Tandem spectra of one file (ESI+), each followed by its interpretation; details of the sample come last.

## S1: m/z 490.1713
{473.1451, 100} (C24H25O10+ (NH3 lost))
{429.1185, 35} (C22H21O9+ (C2H7NO lost))
{403.1019, 15} (C20H19O9+ (C4H9NO lost))
{149.0236, 15} (C8H5O3+)
{193.0494, 15} (C10H9O4+)
{385.0928, 6} (C20H17O8+)
Assignment: Likely formula C24H24O10 ([M+NH4]+, ion C24H28NO10+). Class: Carboxylic acids and derivatives. (p = 0.96). RT 576 s.
Possible structures for C24H24O10 [M+NH4]+ (probability): O=C1OCCOCCOC(=O)c2ccc(cc2)C(=O)OCCOCCOC(=O)c2ccc1cc2: 0.22; O=C1OCCOCCOC(=O)c2cccc(c2)C(=O)OCCOCCOC(=O)c2cccc1c2: 0.13; O=C1OCCOCCOC(=O)c2ccccc2C(=O)OCCOCCOC(=O)c2ccccc21: 0.05; none of these: 0.60

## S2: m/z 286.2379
{142.1227, 100}
{127.1118, 84} (C8H15O+)
{158.1178, 60} (C8H16NO2+)
{95.0856, 59} (C7H11+)
{159.1018, 38} (C8H15O3+)
{237.1486, 35}
{125.0962, 27} (C8H13O+)
{141.0908, 26} (C8H13O2+)
{97.1012, 24} (C7H13+)
{269.2114, 15} (C16H29O3+ (NH3 lost))
{109.1011, 13} (C8H13+)
{286.2399, 13} (C16H32NO3+ (precursor))
{81.0701, 11} (C6H9+)
{160.1328, 10} (C8H18NO2+)
{127.0756, 10} (C7H11O2+)
{209.1536, 8} (C13H21O2+ (C3H11NO lost))
{219.1374, 8}
{256.0970, 7}
Assignment: Composition C16H32NO3+; not identified further. (p = 0.97). RT 584 s.

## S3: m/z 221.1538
{221.1537, 100} (C14H21O2+ (precursor))
{135.0806, 61} (C9H11O+ (C5H10O lost))
{120.0528, 35}
{119.0494, 29} (C8H7O+)
{161.1326, 27} (C12H17+ (C2H4O2 lost))
{107.0856, 26} (C8H11+)
{147.1171, 26} (C11H15+ (C3H6O2 lost))
{105.0698, 25} (C8H9+)
{203.1441, 24} (C14H19O+ (H2O lost))
{133.1011, 24} (C10H13+ (C4H8O2 lost))
{95.0856, 21} (C7H11+)
{119.0855, 20} (C9H11+)
{175.1484, 18} (C13H19+ (CH2O2 lost))
{99.0809, 18} (C6H11O+)
{127.0755, 16} (C7H11O2+ (C7H10 lost))
{93.0700, 16} (C7H9+)
{189.0908, 16}
{203.1803, 14}
Assignment: Composition C14H21O2+; not identified further. (p = 1.00). RT 585 s.

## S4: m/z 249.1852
{249.1849, 100} (C16H25O2+ (precursor))
{173.1326, 52} (C13H17+ (C3H8O2 lost))
{231.1746, 36} (C16H23O+ (H2O lost))
{119.0856, 34} (C9H11+)
{189.1639, 33} (C14H21+ (C2H4O2 lost))
{133.1013, 21} (C10H13+)
{187.1482, 14} (C14H19+ (C2H6O2 lost))
{147.1169, 11} (C11H15+)
{213.1639, 10} (C16H21+ (2 H2O lost))
{95.0856, 9} (C7H11+)
{107.0857, 9} (C8H11+)
{175.1121, 8} (C12H15O+ (C4H10O lost))
{121.1013, 7} (C9H13+)
{189.1276, 7} (C13H17O+ (C3H8O lost))
{171.1168, 6} (C13H15+ (C3H10O2 lost))
{203.1795, 6} (C15H23+ (CH2O2 lost))
{219.1746, 5} (C15H23O+ (CH2O lost))
{191.1432, 5} (C13H19O+ (C3H6O lost))
Assignment: Composition C16H25O2+; not identified further. (p = 1.00). RT 588 s.

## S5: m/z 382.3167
{173.1538, 100} (C10H21O2+)
{115.1120, 53} (C7H15O+)
{117.0912, 40} (C6H13O2+)
{365.2923, 32}
{106.0865, 10}
{186.1488, 9} (C10H20NO2+)
{95.0856, 9} (C7H11+)
{154.1228, 9} (C9H16NO+)
{81.0700, 9} (C6H9+)
{175.1333, 8} (C9H19O3+)
{93.0700, 8} (C7H9+)
{347.2586, 8}
{107.0855, 8} (C8H11+)
{364.2868, 7}
{121.1014, 7} (C9H13+)
{95.0491, 6} (C6H7O+)
{172.1337, 6} (C9H18NO2+)
{85.0650, 6} (C5H9O+)
Assignment: Likely formula C19H40O6 ([M+NH4]+, ion C19H44NO6+). (p = 0.96). RT 588 s.
Possible structures for C19H40O6 [M+NH4]+ (probability): 5,8,11,14-tetramethyl-4,7,10,13,16-pentaoxaicosan-2-ol, CCCCOCC(C)OCC(C)OCC(C)OCC(C)OCC(C)O: 0.07; CCCCOC(C)COC(C)COC(C)COC(C)COC(C)CO: 0.04; none of these: 0.89

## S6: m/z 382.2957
{154.1228, 100} (C9H16NO+)
{172.1335, 80} (C9H18NO2+)
{109.1015, 16} (C8H13+)
{277.1808, 16}
{382.2935, 12} (C22H40NO4+ (precursor))
{99.0443, 9} (C5H7O2+)
{165.0913, 9} (C10H13O2+)
{364.2862, 8} (C22H38NO3+ (H2O lost))
{95.0857, 8} (C7H11+)
{81.0703, 7} (C6H9+)
{133.1014, 6} (C10H13+)
{347.2595, 6} (C22H35O3+ (H2O + NH3 lost))
{186.1493, 6} (C10H20NO2+)
{210.1856, 5} (C13H24NO+)
{149.0965, 5} (C10H13O+)
{121.1013, 5} (C9H13+)
{107.0854, 5} (C8H11+)
{168.1379, 5} (C10H18NO+)
Assignment: Composition C22H40NO4+; not identified further. (p = 0.99). RT 592 s.

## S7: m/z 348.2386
{111.0442, 100} (C6H7O2+)
{153.1276, 96} (C10H17O+)
{129.0547, 71} (C6H9O3+)
{101.0598, 59} (C5H9O2+)
{135.1169, 52} (C10H15+)
{185.1537, 50} (C11H21O2+)
{147.0653, 35} (C6H11O4+)
{239.1279, 32}
{155.0704, 32} (C8H11O3+)
{183.0653, 28} (C9H11O4+)
{281.1751, 26} (C16H25O4+ (CH9NO2 lost))
{161.0812, 23} (C7H13O4+)
{331.2130, 22} (C17H31O6+ (NH3 lost))
{143.0704, 22} (C7H11O3+)
{171.1381, 22} (C10H19O2+)
{111.0805, 20} (C7H11O+)
{299.1853, 20} (C16H27O5+ (CH7NO lost))
{203.1644, 18} (C11H23O3+)
Assignment: Likely formula C17H30O6 ([M+NH4]+, ion C17H34NO6+). Class: Fatty Acyls. (p = 0.97). RT 593 s.

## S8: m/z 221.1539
{85.0650, 100} (C5H9O+)
{221.1539, 89} (C14H21O2+ (precursor))
{109.1013, 81} (C8H13+)
{163.1119, 80} (C11H15O+ (C3H6O lost))
{121.1013, 55} (C9H13+)
{109.0649, 44} (C7H9O+)
{161.1326, 31} (C12H17+ (C2H4O2 lost))
{145.1013, 30} (C11H13+ (C3H8O2 lost))
{203.1433, 30} (C14H19O+ (H2O lost))
{107.0856, 23} (C8H11+)
{119.0858, 19} (C9H11+)
{111.0806, 18} (C7H11O+)
{135.1170, 16} (C10H15+ (C4H6O2 lost))
{81.0701, 16} (C6H9+)
{80.9480, 16}
{105.0700, 16} (C8H9+)
{165.0912, 15} (C10H13O2+ (C4H8 lost))
{133.1013, 15} (C10H13+ (C4H8O2 lost))
Assignment: Composition C14H21O2+; not identified further. (p = 1.00). RT 595 s.

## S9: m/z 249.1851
{249.1848, 100} (C16H25O2+ (precursor))
{213.1637, 41} (C16H21+ (2 H2O lost))
{231.1743, 24} (C16H23O+ (H2O lost))
{163.1481, 17} (C12H19+ (C4H6O2 lost))
{203.1794, 16} (C15H23+ (CH2O2 lost))
{147.1167, 13} (C11H15+)
{133.1011, 13} (C10H13+)
{173.1324, 13} (C13H17+ (C3H8O2 lost))
{189.1637, 12} (C14H21+ (C2H4O2 lost))
{107.0855, 10} (C8H11+)
{207.1743, 10} (C14H23O+ (C2H2O lost))
{177.1637, 9} (C13H21+ (C3H4O2 lost))
{161.1325, 9} (C12H17+ (C4H8O2 lost))
{221.1900, 8} (C15H25O+ (CO lost))
{95.0855, 8} (C7H11+)
{165.1273, 8} (C11H17O+ (C5H8O lost))
{171.1168, 7} (C13H15+ (C3H10O2 lost))
{121.1011, 7} (C9H13+)
Assignment: Composition C16H25O2+; not identified further. (p = 1.00). RT 600 s.

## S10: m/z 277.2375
{89.0598, 100}
{151.0965, 42} (C6H15O4+)
{185.1325, 29}
{189.0729, 23}
{85.1012, 23} (C6H13+)
{259.1715, 23}
{259.2055, 22}
{95.0858, 21} (C7H11+)
{93.0700, 19} (C7H9+)
{119.0856, 17} (C9H11+)
{147.1172, 17} (C11H15+)
{133.0858, 15}
{217.1591, 14}
{81.0700, 13} (C6H9+)
{175.0579, 13}
{107.0855, 13} (C8H11+)
{149.0962, 13}
{131.0855, 12}
Assignment: Likely formula C15H32O4 ([M+H]+, ion C15H33O4+). (p = 0.96). RT 600 s.
Possible structures for C15H32O4 [M+H]+ (probability): 2-[2-(2-nonoxyethoxy)ethoxy]ethanol, CCCCCCCCCOCCOCCOCCO: 0.16; none of these: 0.84

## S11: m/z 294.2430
{89.0598, 100}
{151.0968, 90}
{259.1703, 51}
{87.0442, 37} (C4H7O2+)
{170.1177, 31} (C9H16NO2+)
{258.1358, 31}
{277.2123, 30}
{133.0861, 29}
{131.0855, 27} (C10H11+)
{277.2435, 27}
{81.0702, 26} (C6H9+)
{294.2442, 26} (C18H32NO2+ (precursor))
{259.2057, 26} (C18H27O+ (H2O + NH3 lost))
{85.1014, 24} (C6H13+)
{173.1543, 23} (C10H21O2+)
{107.0858, 20} (C8H11+)
{115.1120, 20} (C7H15O+)
{199.1488, 20} (C15H19+ (C3H13NO2 lost))
Assignment: Composition C18H32NO2+; not identified further. (p = 1.00). RT 612 s.

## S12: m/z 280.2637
{95.0857, 100} (C7H11+)
{81.0701, 93} (C6H9+)
{263.2377, 56} (C18H31O+ (NH3 lost))
{109.1013, 53} (C8H13+)
{245.2272, 52} (C18H29+ (H2O + NH3 lost))
{280.2632, 50} (C18H34NO+ (precursor))
{83.0858, 45} (C6H11+)
{119.0860, 33} (C9H11+)
{133.1013, 33} (C10H13+)
{123.1171, 33} (C9H15+)
{97.1014, 32} (C7H13+)
{121.1013, 27} (C9H13+)
{150.0269, 26}
{147.1170, 25} (C11H15+)
{149.0237, 25}
{93.0700, 24} (C7H9+)
{125.0964, 20} (C8H13O+)
{149.1325, 20} (C11H17+)
Assignment: Composition C18H34NO+; not identified further. (p = 0.99). RT 615 s.

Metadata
Source given for the study: environmental samples
Acquired on: Q Exactive
Setting: coral reef
Material: reef water dissolved organic matter
Study: Moorea2021 Diel PearlJam Recharge
